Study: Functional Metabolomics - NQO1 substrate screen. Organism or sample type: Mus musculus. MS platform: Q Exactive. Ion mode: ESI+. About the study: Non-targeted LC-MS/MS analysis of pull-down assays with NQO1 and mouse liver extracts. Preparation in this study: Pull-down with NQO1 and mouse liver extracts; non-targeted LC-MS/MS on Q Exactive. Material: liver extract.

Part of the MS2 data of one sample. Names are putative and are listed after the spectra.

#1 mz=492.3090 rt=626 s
strong (>30%): 104.107 [C5H14NO+] 184.074 [C5H15NO4P+]
medium (5-30%): 60.081 [C3H10N+] 86.097 [C5H12N+] 125.000 [C2H6O4P+] 492.311 [C24H47NO7P+ (precursor)]
weak (<5%): 474.297 [C24H45NO6P+]
#2 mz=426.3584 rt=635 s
strong (>30%): 85.029 [C4H5O2+] 426.358 [C25H48NO4+ (precursor)]
medium (5-30%): 60.081 [C3H10N+]
weak (<5%): 144.102
#3 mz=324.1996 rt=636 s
strong (>30%): 67.055 [C5H7+] 79.055 [C6H7+] 88.022 [C3H6NS+] 91.054 [C7H7+] 105.070 [C8H9+] 119.086 [C9H11+] 133.101 [C10H13+] 134.027 [C4H8NO2S+] 324.200 [C18H30NO2S+ (precursor)]
medium (5-30%): 55.055 [C4H7+] 56.050 [C3H6N+] 57.071 [C4H9+] 69.070 [C5H9+] 71.086 [C5H11+] 81.070 [C6H9+] 83.086 [C6H11+] 88.039 [C3H6NO2+] 93.070 [C7H9+] 95.086 [C7H11+] 97.011 [C5H5S+] 107.086 [C8H11+] 109.101 [C8H13+] 117.070 [C9H9+] 120.011 [C3H6NO2S+] 121.101 [C9H13+] 122.027 [C3H8NO2S+] 123.117 [C9H15+] 131.085 [C10H11+] 132.012 [C4H6NO2S+] 135.117 [C10H15+] 147.117 [C11H15+] 160.042 [C6H10NO2S+] 161.132 [C12H17+] 184.206 [C12H26N+] 186.058 [C8H12NO2S+] 203.180 [C15H23+]
#4 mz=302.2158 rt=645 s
strong (>30%): 198.222 [C13H28N+] 285.189 [C16H29O2S+] 302.216 [C16H32NO2S+ (precursor)]
medium (5-30%): 55.018 [C3H3O+] 67.055 [C5H7+] 69.070 [C5H9+] 76.022 [C2H6NS+] 81.070 [C6H9+] 83.086 [C6H11+] 87.027 [C4H7S+] 95.085 [C7H11+] 97.101 [C7H13+] 101.042 [C5H9S+] 109.102 [C8H13+] 123.117 [C9H15+] 256.209 [C15H30NS+]
weak (<5%): 55.055 [C4H7+] 58.996 [C2H3S+] 74.897 116.053 [C5H10NS+] 253.801
#5 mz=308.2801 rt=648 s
strong (>30%): 57.070 [C4H9+] 71.086 [C5H11+] 85.101 [C6H13+] 89.060 151.097 [C6H15O4+] 291.253 [C16H35O4+]
medium (5-30%): 133.086 202.896 220.907 243.923
weak (<5%): 83.086 107.071 [C4H11O3+] 141.165 184.886 192.913 225.913

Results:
1 (492.3090): Fragments are those of a lysophosphatidylcholine. Mass fits LPC 16:2, C24H46NO7P, as [M+H]+.
2 (426.3584): Composition C25H48NO4+; not identified further. Likely class: Fatty Acyls. (p = 1.00)
3 (324.1996): Composition C18H30NO2S+; not identified further. (p = 0.97).
Chance of each structure for C18H29NO2S [M+H]+: 0.09 CC(C)=CCCC(C)=CCCC(C)=CC1NC(C(=O)O)CS1 (in silico) | 0.05 CCCCCC=CCC=CCC=CCC1NC(C(=O)O)CS1 (in silico) | 0.86 other
4 (302.2158): Likely formula C16H31NO2S ([M+H]+, ion C16H32NO2S+). Likely class: Carboxylic acids and derivatives. (p = 0.98).
Chance of each structure for C16H31NO2S [M+H]+: 0.44 2-dodecyl-1,3-thiazolidine-4-carboxylic acid, CCCCCCCCCCCCC1NC(C(=O)O)CS1 | 0.04 CCCCCCCCCCC(C)C1NC(C(=O)O)CS1 (in silico) | 0.52 other
5 (308.2801): Likely formula C16H34O4 ([M+NH4]+, ion C16H38NO4+). Likely class: Organooxygen compounds.
Chance of each structure for C16H34O4 [M+NH4]+: 0.49 2-[2-(2-decoxyethoxy)ethoxy]ethanol, CCCCCCCCCCOCCOCCOCCO | 0.14 2-[2-[2-(8-methylnonoxy)ethoxy]ethoxy]ethanol, CC(C)CCCCCCCOCCOCCOCCO | 0.06 2-[2-[2-(3-methylnonoxy)ethoxy]ethoxy]ethanol, CCCCCCC(C)CCOCCOCCOCCO | 0.04 2-[2-[2-(7-methylnonoxy)ethoxy]ethoxy]ethanol, CCC(C)CCCCCCOCCOCCOCCO | 0.27 other
